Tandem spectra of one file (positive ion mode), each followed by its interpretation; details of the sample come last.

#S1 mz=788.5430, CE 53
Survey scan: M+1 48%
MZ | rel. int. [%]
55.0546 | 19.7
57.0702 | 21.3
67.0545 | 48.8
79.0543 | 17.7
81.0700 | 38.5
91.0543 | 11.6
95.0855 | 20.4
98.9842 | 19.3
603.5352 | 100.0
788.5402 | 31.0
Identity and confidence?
Level 3: PS 36:2 | C42H78NO10P | [M+H]+. Only the total of carbons and double bonds is known. Elutes at 7.4 min.
Annotated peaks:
55.0546 = C4H7+
57.0702 = C4H9+
67.0545 = C5H7+
79.0543 = C6H7+
81.0700 = C6H9+
91.0543 = C7H7+
95.0855 = C7H11+
98.9842 = H4O4P+
603.5352 = C39H71O4+ (loss of C3H8NO6P)
788.5402 = C42H79NO10P+ precursor

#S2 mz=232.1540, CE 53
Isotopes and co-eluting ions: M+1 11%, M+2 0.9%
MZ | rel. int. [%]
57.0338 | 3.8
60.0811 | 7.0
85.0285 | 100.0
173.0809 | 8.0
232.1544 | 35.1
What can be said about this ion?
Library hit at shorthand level: CAR 4:0 | C11H22NO4 | [M]+. (acylcarnitine). Elutes at 7.0 min.
Annotated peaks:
57.0338 = C3H5O+ (loss of C8H17NO3)
60.0811 = C3H10N+ (loss of C8H12O4)
85.0285 = C4H5O2+ (loss of C7H17NO2)
173.0809 = C8H13O4+ (loss of C3H9N)
232.1544 = C11H22NO4+ precursor

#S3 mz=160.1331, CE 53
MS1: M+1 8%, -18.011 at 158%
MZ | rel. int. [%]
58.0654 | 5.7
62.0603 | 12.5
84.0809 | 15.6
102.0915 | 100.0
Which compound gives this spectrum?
The ion is C8H18NO2+. Estimated probability 1.00. Elutes at 7.0 min.
Annotated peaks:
58.0654 = C3H8N+ (loss of C5H10O2)
62.0603 = C2H8NO+ (loss of C6H10O)
84.0809 = C5H10N+ (loss of C3H8O2)
102.0915 = C5H12NO+ (loss of C3H6O)

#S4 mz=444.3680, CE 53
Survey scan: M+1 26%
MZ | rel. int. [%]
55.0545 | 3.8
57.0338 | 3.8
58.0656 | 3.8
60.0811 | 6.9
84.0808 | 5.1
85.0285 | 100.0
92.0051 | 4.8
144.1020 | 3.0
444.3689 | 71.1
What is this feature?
CAR 18:0;O, C25H49NO5, [M+H]+; acylcarnitine by its class-specific fragments. Elutes at 6.8 min.
Annotated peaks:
60.0811 = C3H10N+
84.0808 = C5H10N+
85.0285 = C4H5O2+
444.3689 = C25H50NO5+ precursor

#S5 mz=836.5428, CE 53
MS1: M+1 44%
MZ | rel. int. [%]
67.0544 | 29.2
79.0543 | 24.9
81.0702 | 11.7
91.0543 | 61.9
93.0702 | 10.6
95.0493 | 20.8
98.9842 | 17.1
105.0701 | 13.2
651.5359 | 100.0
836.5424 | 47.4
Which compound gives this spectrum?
Fragments are those of a phosphatidylserine. Mass fits PS 40:6, C46H78NO10P, as [M+H]+. Elutes at 7.3 min.
Annotated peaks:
67.0544 = C5H7+
79.0543 = C6H7+
81.0702 = C6H9+
91.0543 = C7H7+
93.0702 = C7H9+
95.0493 = C6H7O+
98.9842 = H4O4P+
105.0701 = C8H9+
651.5359 = C43H71O4+ (loss of C3H8NO6P)
836.5424 = C46H79NO10P+ precursor

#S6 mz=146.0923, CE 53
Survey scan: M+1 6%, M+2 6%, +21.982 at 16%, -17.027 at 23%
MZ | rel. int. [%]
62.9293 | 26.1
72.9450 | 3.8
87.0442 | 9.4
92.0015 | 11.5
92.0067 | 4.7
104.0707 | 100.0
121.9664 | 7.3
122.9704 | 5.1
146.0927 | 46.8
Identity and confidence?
C5H12N3O2+; most likely C5H11N3O2 as [M+H]+. No structure assigned. Class: Carboxylic acids and derivatives. Estimated probability 0.94. Elutes at 7.2 min.
Candidates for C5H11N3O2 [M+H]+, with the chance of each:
0.13 Creatine methyl ester, COC(=O)CN(C)C(=N)N
0.87 not listed
Annotated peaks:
87.0442 = C4H7O2+ (loss of CH5N3)
104.0707 = C4H10NO2+ (loss of CH2N2)
146.0927 = C5H12N3O2+ precursor

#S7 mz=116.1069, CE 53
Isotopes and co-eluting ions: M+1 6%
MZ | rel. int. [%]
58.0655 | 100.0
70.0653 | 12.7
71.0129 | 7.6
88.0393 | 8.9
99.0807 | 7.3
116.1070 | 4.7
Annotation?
The ion is C6H14NO+. Estimated probability 1.00. Elutes at 7.0 min.
Annotated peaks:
58.0655 = C3H8N+ (loss of C3H6O)
70.0653 = C4H8N+ (loss of C2H6O)
99.0807 = C6H11O+ (loss of NH3)
116.1070 = C6H14NO+ precursor

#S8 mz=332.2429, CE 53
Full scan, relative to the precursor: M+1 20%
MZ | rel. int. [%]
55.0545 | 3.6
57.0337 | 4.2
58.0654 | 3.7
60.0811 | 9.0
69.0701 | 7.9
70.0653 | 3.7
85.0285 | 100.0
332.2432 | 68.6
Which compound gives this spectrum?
[M+H]+ of CAR 10:0;O, C17H33NO5 (rule-based lipid annotation). Elutes at 7.2 min.
Annotated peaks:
57.0337 = C3H5O+
60.0811 = C3H10N+
69.0701 = C5H9+
85.0285 = C4H5O2+
332.2432 = C17H34NO5+ precursor

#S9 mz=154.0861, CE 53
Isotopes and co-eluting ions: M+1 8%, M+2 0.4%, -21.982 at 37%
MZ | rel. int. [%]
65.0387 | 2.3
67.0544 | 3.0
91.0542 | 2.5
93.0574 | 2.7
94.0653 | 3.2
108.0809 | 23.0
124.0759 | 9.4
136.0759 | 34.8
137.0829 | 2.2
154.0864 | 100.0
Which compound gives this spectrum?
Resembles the [M+H]+ spectrum of Loroquine (O=C1CCn2ccc(CO)c21, m/z 152.0706); the precursor differs by +H2. Formula C8H11NO2, [M+H]+. The formula is firmer than the structure. Elutes at 7.0 min.
Annotated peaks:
65.0387 = C5H5+ (loss of C3H7NO2)
67.0544 = C5H7+ (loss of C3H5NO2)
94.0653 = C6H8N+ (loss of C2H4O2)
108.0809 = C7H10N+ (loss of CH2O2)
124.0759 = C7H10NO+ (loss of CH2O)
136.0759 = C8H10NO+ (loss of H2O)
154.0864 = C8H12NO2+ precursor

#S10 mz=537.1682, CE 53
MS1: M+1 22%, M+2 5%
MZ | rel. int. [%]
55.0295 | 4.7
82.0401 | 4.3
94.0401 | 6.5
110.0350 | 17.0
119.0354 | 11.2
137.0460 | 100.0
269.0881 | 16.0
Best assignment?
The ion is C20H25N8O10+. Class: Purine nucleosides. Estimated probability 1.00. Elutes at 7.4 min.
Candidates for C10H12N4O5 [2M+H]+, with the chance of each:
0.30 Inosine, O=c1nc[nH]c2c1ncn2C1OC(CO)C(O)C1O
0.70 not listed
Annotated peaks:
55.0295 = C2H3N2+
82.0401 = C3H4N3+
94.0401 = C4H4N3+
110.0350 = C4H4N3O+
119.0354 = C5H3N4+
137.0460 = C5H5N4O+
269.0881 = C10H13N4O5+

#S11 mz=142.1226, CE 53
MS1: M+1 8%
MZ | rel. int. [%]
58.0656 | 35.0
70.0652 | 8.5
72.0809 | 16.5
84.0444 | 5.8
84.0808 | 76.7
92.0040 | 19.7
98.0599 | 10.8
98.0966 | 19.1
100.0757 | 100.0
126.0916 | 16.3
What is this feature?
The ion is C8H16NO+. Estimated probability 1.00. Elutes at 7.2 min.
Annotated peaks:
58.0656 = C3H8N+ (loss of C5H8O)
70.0652 = C4H8N+ (loss of C4H8O)
72.0809 = C4H10N+ (loss of C4H6O)
84.0444 = C4H6NO+ (loss of C4H10)
84.0808 = C5H10N+ (loss of C3H6O)
98.0599 = C5H8NO+ (loss of C3H8)
98.0966 = C6H12N+ (loss of C2H4O)
100.0757 = C5H10NO+ (loss of C3H6)
126.0916 = C7H12NO+ (loss of CH4)

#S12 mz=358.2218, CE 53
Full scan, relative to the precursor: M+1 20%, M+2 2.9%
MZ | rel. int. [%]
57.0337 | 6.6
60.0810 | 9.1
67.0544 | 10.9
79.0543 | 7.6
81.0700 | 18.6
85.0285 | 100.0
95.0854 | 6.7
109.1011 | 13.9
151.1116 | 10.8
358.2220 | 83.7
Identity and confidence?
Lipid: CAR 11:2;O2 (C18H31NO6, [M+H]+). Elutes at 7.1 min.
Annotated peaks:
57.0337 = C3H5O+
60.0810 = C3H10N+
67.0544 = C5H7+
79.0543 = C6H7+
81.0700 = C6H9+
85.0285 = C4H5O2+
95.0854 = C7H11+
109.1011 = C8H13+
151.1116 = C10H15O+
358.2220 = C18H32NO6+ precursor

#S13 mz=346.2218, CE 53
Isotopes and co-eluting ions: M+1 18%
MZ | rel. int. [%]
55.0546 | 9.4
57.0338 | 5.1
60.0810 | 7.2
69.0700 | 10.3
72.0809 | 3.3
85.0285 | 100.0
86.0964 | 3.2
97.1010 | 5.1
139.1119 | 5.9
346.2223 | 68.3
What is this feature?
Level 3: CAR 10:1;O2 | C17H31NO6 | [M+H]+. Elutes at 7.1 min.
Annotated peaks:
55.0546 = C4H7+
57.0338 = C3H5O+
60.0810 = C3H10N+
69.0700 = C5H9+
85.0285 = C4H5O2+
97.1010 = C7H13+
139.1119 = C9H15O+
346.2223 = C17H32NO6+ precursor

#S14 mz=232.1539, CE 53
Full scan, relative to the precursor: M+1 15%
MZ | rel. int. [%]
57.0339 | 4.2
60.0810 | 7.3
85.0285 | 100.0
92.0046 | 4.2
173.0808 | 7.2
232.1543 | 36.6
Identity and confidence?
Lipid: CAR 4:0 (C11H21NO4, [M+H]+). Elutes at 7.4 min.
Annotated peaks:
57.0339 = C3H5O+ (loss of C8H17NO3)
60.0810 = C3H10N+ (loss of C8H12O4)
85.0285 = C4H5O2+ (loss of C7H17NO2)
173.0808 = C8H13O4+ (loss of C3H9N)
232.1543 = C11H22NO4+ precursor

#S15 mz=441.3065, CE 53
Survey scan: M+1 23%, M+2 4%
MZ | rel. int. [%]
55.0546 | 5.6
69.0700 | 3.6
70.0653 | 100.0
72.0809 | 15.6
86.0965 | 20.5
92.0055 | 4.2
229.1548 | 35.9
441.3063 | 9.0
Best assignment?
C22H41N4O5+; most likely C22H40N4O5 as [M+H]+. No structure assigned. Estimated probability 0.99. Elutes at 7.3 min.
Candidates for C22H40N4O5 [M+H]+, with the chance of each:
0.13 CCC(C)C(N)C(=O)NC(C(=O)N1CCCC1C(=O)NC(C(=O)O)C(C)CC)C(C)C (in silico)
0.87 not listed
Annotated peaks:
55.0546 = C4H7+
70.0653 = C4H8N+
72.0809 = C4H10N+
86.0965 = C5H12N+
229.1548 = C11H21N2O3+
441.3063 = C22H41N4O5+ precursor

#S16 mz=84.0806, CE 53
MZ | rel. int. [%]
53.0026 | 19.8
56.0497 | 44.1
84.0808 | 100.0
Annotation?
The ion is C5H10N+. Estimated probability 1.00. Elutes at 7.4 min.
Annotated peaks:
56.0497 = C3H6N+ (loss of C2H4)
84.0808 = C5H10N+ precursor

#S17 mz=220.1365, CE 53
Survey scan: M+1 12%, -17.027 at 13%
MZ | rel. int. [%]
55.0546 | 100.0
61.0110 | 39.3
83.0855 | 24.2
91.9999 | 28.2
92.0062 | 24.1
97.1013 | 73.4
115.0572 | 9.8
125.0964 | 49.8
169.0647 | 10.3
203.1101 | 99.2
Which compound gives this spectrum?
The ion is C10H22NO2S+. Estimated probability 0.96. Elutes at 7.2 min.
Annotated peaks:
55.0546 = C4H7+ (loss of C6H15NO2S)
61.0110 = C2H5S+ (loss of C8H17NO2)
83.0855 = C6H11+ (loss of C4H11NO2S)
97.1013 = C7H13+ (loss of C3H9NO2S)
115.0572 = C6H11S+ (loss of C4H11NO2)
125.0964 = C8H13O+ (loss of C2H9NOS)
203.1101 = C10H19O2S+ (loss of NH3)

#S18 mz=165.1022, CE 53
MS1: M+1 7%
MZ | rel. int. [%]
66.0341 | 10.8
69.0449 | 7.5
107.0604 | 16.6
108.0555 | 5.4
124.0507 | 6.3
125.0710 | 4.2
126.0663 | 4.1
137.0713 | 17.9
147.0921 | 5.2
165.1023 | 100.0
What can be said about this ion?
The ion is C9H13N2O+. Estimated probability 0.91. Elutes at 7.0 min.
Annotated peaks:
66.0341 = C4H4N+ (loss of C5H9NO)
69.0449 = C3H5N2+ (loss of C6H8O)
107.0604 = C6H7N2+ (loss of C3H6O)
125.0710 = C6H9N2O+ (loss of C3H4)
137.0713 = C7H9N2O+ (loss of C2H4)
147.0921 = C9H11N2+ (loss of H2O)
165.1023 = C9H13N2O+ precursor

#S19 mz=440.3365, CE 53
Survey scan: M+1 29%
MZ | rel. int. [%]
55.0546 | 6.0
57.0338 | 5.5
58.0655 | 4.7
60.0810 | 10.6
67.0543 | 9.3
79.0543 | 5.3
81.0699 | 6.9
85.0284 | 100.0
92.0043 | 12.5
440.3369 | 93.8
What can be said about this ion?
Lipid: CAR 18:2;O (C25H45NO5, [M+H]+). Elutes at 6.8 min.
Annotated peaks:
55.0546 = C4H7+
57.0338 = C3H5O+
58.0655 = C3H8N+
60.0810 = C3H10N+
67.0543 = C5H7+
79.0543 = C6H7+
81.0699 = C6H9+
85.0284 = C4H5O2+
440.3369 = C25H46NO5+ precursor

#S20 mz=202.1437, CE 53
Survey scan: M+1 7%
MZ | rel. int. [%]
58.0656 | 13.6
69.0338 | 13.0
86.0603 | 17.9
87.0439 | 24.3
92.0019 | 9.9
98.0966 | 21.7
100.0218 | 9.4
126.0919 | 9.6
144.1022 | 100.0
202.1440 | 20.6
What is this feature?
C10H20NO3+; most likely C10H19NO3 as [M+H]+. No structure assigned. Class: Carboxylic acids and derivatives. Estimated probability 0.98. Elutes at 7.2 min.
Annotated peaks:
58.0656 = C3H8N+ (loss of C7H12O3)
69.0338 = C4H5O+ (loss of C6H15NO2)
86.0603 = C4H8NO+ (loss of C6H12O2)
87.0439 = C4H7O2+ (loss of C6H13NO)
98.0966 = C6H12N+ (loss of C4H8O3)
126.0919 = C7H12NO+ (loss of C3H8O2)
144.1022 = C7H14NO2+ (loss of C3H6O)
202.1440 = C10H20NO3+ precursor

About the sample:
Organism or sample type: Mus musculus
Mass spectrometer: Thermo Q Exactive Orbitrap
Run details: time: 4 h after injection; treatment: intracerebroventricular leptin; dose: 3 µg per mouse; material: duodenum intestinal content; sample source: Intestinal content; chromatography: HILIC; Merck SeQuant ZIC-HILIC (150 x 2.1 mm, 5 µm)
Dataset: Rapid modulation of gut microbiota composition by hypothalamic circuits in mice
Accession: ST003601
